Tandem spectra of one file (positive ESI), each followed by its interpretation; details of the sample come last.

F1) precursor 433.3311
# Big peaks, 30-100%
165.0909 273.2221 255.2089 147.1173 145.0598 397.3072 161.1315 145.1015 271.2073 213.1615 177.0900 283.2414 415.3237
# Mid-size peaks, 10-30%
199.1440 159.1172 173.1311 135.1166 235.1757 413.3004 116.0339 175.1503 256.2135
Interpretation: Ion formula probably C27H45O4+. It comes off at 9.3 min.
Peak formulas, by exact mass: 135.1166 C10H15+ | 145.1015 C11H13+ | 147.1173 C11H15+ | 159.1172 C12H15+ | 161.1315 C12H17+ | 165.0909 C10H13O2+ | 173.1311 C13H17+ | 177.0900 C11H13O2+ | 255.2089 C19H27+ | 271.2073 C19H27O+ | 273.2221 C19H29O+ | 283.2414 C21H31+ | 397.3072 C27H41O2+ (2 H2O lost)

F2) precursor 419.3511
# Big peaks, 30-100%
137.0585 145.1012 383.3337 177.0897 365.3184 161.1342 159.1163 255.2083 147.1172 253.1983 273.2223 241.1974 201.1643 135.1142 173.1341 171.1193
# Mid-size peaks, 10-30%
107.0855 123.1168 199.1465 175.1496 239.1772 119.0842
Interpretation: Composition C27H47O3+; not identified further. Class: Steroids and steroid derivatives. It comes off at 9.8 min.
Peak formulas, by exact mass: 107.0855 C8H11+ | 119.0842 C9H11+ | 123.1168 C9H15+ | 137.0585 C8H9O2+ | 145.1012 C11H13+ | 147.1172 C11H15+ | 159.1163 C12H15+ | 177.0897 C11H13O2+ | 199.1465 C15H19+ | 201.1643 C15H21+ | 273.2223 C19H29O+ | 365.3184 C27H41+ (3 H2O lost)
Structure candidates for C27H46O3 [M+H]+, most likely first: 0.15 7alpha,25-dihydroxycholesterol, CC(CCCC(C)(C)O)C1CCC2C3C(O)C=C4CC(O)CCC4(C)C3CCC12C | 0.04 CC(C)C(O)CCC(C)(O)C1CCC2C3CC=C4CC(O)CCC4(C)C3CCC21C | 0.04 cholest-5-ene-3beta,7alpha,26-triol, CC(CO)CCCC(C)C1CCC2C3C(O)C=C4CC(O)CCC4(C)C3CCC12C | 0.03 24,26-dihydroxycholesterol, CC(CO)C(O)CCC(C)C1CCC2C3CC=C4CC(O)CCC4(C)C3CCC12C | 0.74 other

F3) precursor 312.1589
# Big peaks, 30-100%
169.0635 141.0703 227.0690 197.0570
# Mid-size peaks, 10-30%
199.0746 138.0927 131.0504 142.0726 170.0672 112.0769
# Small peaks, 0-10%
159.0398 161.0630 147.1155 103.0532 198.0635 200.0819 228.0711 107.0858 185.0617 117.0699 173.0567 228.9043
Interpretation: Composition C19H22NO3+; not identified further. Class: Benzodioxoles. It comes off at 8.6 min.
Peak formulas, by exact mass: 103.0532 C8H7+ | 107.0858 C8H11+ | 141.0703 C11H9+ | 147.1155 C11H15+ | 169.0635 C12H9O+ | 199.0746 C13H11O2+ | 227.0690 C14H11O3+ (C5H11N lost)

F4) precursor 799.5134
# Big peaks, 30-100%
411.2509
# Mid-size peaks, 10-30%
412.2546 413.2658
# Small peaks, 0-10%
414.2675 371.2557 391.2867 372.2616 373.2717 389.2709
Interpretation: Composition C48H72NaO8+; not identified further. Class: Steroids and steroid derivatives. It comes off at 8.1 min.

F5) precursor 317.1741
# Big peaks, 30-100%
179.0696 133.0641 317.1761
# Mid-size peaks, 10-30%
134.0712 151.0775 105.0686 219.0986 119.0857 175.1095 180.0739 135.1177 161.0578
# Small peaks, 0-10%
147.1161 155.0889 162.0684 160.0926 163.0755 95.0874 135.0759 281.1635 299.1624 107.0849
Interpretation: Composition C19H25O4+; not identified further. It comes off at 7.7 min.
Peak formulas, by exact mass: 105.0686 C8H9+ | 107.0849 C8H11+ | 119.0857 C9H11+ | 133.0641 C9H9O+ | 134.0712 C9H10O+• | 135.1177 C10H15+ | 147.1161 C11H15+ | 163.0755 C10H11O2+ | 179.0696 C10H11O3+ | 299.1624 C19H23O3+ (H2O lost) | 317.1761 C19H25O4+ (precursor)

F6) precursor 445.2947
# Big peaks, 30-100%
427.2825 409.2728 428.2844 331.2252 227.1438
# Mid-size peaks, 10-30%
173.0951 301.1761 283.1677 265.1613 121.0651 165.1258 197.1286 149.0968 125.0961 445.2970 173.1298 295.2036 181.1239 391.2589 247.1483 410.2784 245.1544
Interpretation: Composition C27H41O5+; not identified further. It comes off at 8.0 min.
Peak formulas, by exact mass: 121.0651 C8H9O+ | 125.0961 C8H13O+ | 149.0968 C10H13O+ | 165.1258 C11H17O+ | 173.0951 C12H13O+ | 227.1438 C16H19O+ | 245.1544 C16H21O2+ | 283.1677 C19H23O2+ | 295.2036 C21H27O+ | 331.2252 C21H31O3+ | 409.2728 C27H37O3+ (2 H2O lost) | 427.2825 C27H39O4+ (H2O lost) | 445.2970 C27H41O5+ (precursor)
Structure candidates for C27H40O5 [M+H]+, most likely first: 0.32 CC1CCC2(OC1)OC1CC3C4=C(CC(=O)C3(C)C1C2C)C1(C)CC(O)C(O)CC1CC4 | 0.68 other

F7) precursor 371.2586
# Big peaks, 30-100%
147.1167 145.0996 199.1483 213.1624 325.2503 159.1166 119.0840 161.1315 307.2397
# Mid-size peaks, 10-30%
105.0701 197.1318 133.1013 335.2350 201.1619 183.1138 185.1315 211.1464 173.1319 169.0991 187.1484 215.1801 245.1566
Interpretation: Composition C24H35O3+; not identified further. Class: Steroids and steroid derivatives. It comes off at 8.0 min.
Peak formulas, by exact mass: 105.0701 C8H9+ | 133.1013 C10H13+ | 147.1167 C11H15+ | 159.1166 C12H15+ | 161.1315 C12H17+ | 173.1319 C13H17+ | 185.1315 C14H17+ | 187.1484 C14H19+ | 197.1318 C15H17+ | 199.1483 C15H19+ | 201.1619 C15H21+ | 211.1464 C16H19+ | 213.1624 C16H21+ | 215.1801 C16H23+ | 307.2397 C23H31+ (CH2O2 + H2O lost) | 325.2503 C23H33O+ (CH2O2 lost) | 335.2350 C24H31O+ (2 H2O lost)

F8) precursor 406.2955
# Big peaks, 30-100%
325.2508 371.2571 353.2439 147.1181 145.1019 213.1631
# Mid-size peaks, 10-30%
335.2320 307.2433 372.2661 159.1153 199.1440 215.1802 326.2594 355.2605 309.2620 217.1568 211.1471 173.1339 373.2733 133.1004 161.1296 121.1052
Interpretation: C24H40NO4+; most likely C24H36O4 as [M+NH4]+. No structure assigned. Class: Steroids and steroid derivatives. It comes off at 8.1 min.
Peak formulas, by exact mass: 133.1004 C10H13+ | 145.1019 C11H13+ | 159.1153 C12H15+ | 211.1471 C16H19+ | 213.1631 C16H21+ | 215.1802 C16H23+ | 217.1568 C15H21O+ | 307.2433 C23H31+ (CH9NO4 lost) | 325.2508 C23H33O+ (CH7NO3 lost) | 326.2594 C23H34O+• | 371.2571 C24H35O3+ (H2O + NH3 lost) | 372.2661 C24H36O3+•
Structure candidates for C24H36O4 [M+NH4]+, most likely first: 0.45 3,12-Diketocholanic acid, CC(CCC(=O)O)C1CCC2C3CCC4CC(=O)CCC4(C)C3CC(=O)C12C | 0.07 3,7-Diketocholanic acid, CC(CCC(=O)O)C1CCC2C3C(=O)CC4CC(=O)CCC4(C)C3CCC12C | 0.48 other

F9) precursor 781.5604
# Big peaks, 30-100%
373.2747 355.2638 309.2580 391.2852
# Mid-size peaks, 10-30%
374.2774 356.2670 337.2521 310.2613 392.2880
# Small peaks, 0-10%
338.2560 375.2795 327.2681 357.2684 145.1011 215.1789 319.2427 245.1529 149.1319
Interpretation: Composition C48H77O8+; not identified further. Class: Steroids and steroid derivatives. It comes off at 7.8 min.
Peak formulas, by exact mass: 309.2580 C23H33+ | 337.2521 C24H33O+ | 355.2638 C24H35O2+ | 373.2747 C24H37O3+ | 391.2852 C24H39O4+

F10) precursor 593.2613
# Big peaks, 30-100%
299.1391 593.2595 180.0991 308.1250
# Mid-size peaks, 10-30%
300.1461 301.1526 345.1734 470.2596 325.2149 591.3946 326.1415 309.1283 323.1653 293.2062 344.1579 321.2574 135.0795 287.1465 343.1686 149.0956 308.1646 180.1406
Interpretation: Composition C34H38N2NaO6+; not identified further. Class: Benzodioxoles. This ion alone may not settle the call. It comes off at 9.6 min.
Peak formulas, by exact mass: 135.0795 C9H11O+ | 149.0956 C10H13O+ | 180.0991 C8H15NNaO2+ | 308.1250 C17H19NNaO3+ | 308.1646 C20H22NO2+ | 321.2574 C24H33+ | 323.1653 C21H23O3+ | 326.1415 C22H18N2O+• | 345.1734 C23H23NO2+• | 470.2596 C33H35NaO+• | 593.2595 C34H38N2NaO6+ (precursor)

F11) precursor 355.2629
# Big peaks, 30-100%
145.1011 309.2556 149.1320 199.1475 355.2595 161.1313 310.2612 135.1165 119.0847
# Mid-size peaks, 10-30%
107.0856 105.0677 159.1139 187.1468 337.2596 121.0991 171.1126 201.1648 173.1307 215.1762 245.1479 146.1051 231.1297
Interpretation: Composition C24H35O2+; not identified further. Class: Steroids and steroid derivatives. Possibly formed in the source. It comes off at 7.9 min.
Peak formulas, by exact mass: 107.0856 C8H11+ | 119.0847 C9H11+ | 135.1165 C10H15+ | 145.1011 C11H13+ | 149.1320 C11H17+ | 161.1313 C12H17+ | 187.1468 C14H19+ | 199.1475 C15H19+ | 201.1648 C15H21+ | 309.2556 C23H33+ (CH2O2 lost) | 355.2595 C24H35O2+ (precursor)

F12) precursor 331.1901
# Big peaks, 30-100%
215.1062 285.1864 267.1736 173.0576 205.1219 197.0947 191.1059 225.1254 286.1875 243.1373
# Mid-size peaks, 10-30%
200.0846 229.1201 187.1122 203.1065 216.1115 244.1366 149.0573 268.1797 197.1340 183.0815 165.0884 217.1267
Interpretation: Tentative: carnosol (C20H26O4, [M+H]+), CC(C)c1cc2c(c(O)c1O)C13CCCC(C)(C)C1CC2OC3=O, or a close isomer. Compound class: Lipids and lipid-like molecules > Prenol lipids. It comes off at 8.6 min.
Peak formulas, by exact mass: 183.0815 C13H11O+ | 187.1122 C13H15O+ | 191.1059 C12H15O2+ | 197.0947 C14H13O+ | 203.1065 C13H15O2+ | 205.1219 C13H17O2+ | 215.1062 C14H15O2+ | 225.1254 C16H17O+ | 243.1373 C16H19O2+ (C4H8O2 lost) | 267.1736 C19H23O+ (CH2O2 + H2O lost) | 285.1864 C19H25O2+ (CH2O2 lost)

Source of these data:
Species: Homo sapiens
Mass spectrometer: maXis
Study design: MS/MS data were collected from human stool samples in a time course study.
Method: maXis instrument, MS/MS
Material: stool
Project: Human Stool Study from Human Stool
Repository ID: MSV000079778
